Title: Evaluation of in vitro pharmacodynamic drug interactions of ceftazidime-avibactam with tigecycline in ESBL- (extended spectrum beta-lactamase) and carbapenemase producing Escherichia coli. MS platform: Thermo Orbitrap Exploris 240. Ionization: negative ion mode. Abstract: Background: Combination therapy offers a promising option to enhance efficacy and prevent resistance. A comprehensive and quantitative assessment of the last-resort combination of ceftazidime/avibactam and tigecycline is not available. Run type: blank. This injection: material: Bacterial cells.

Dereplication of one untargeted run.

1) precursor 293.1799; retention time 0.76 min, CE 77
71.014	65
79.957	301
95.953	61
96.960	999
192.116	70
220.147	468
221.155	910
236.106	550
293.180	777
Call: Neutral formula C14H30O4S ([M-H]-); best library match Myristyl sulfate, SMILES CCCCCCCCCCCCCCOS(=O)(=O)O. Branching and double-bond position are not determined by this spectrum.
Peak assignments: 71.014 C3H3O2-; 96.960 HO4S-; 221.155 C14H21O2- loss of H8O2S; 293.180 C14H29O4S- precursor

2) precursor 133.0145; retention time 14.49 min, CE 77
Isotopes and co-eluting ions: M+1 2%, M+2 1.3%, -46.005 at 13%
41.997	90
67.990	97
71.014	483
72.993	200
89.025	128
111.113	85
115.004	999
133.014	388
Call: Ion formula C4H5O5-; adduct and structure open. Estimated probability 1.00.
Peak assignments: 71.014 C3H3O2- loss of CH2O3; 72.993 C2HO3- loss of C2H4O2; 89.025 C3H5O3- loss of CO2; 115.004 C4H3O4- loss of H2O; 133.014 C4H5O5- precursor

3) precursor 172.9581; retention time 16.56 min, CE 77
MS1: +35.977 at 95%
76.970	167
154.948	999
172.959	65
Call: Ion formula C2H5O5S2-; adduct and structure open. This ion alone may not settle the call. Estimated probability 0.91.
Peak assignments: 76.970 CHO2S- loss of CH4O3S; 154.948 C2H3O4S2- loss of H2O; 172.959 C2H5O5S2- precursor

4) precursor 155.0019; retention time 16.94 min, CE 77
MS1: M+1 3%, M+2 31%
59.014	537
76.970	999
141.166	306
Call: Ion formula C3H7O5S-; adduct and structure open. Estimated probability 0.90.
Peak assignments: 59.014 C2H3O2- loss of CH4O3S; 76.970 CHO2S- loss of C2H6O3
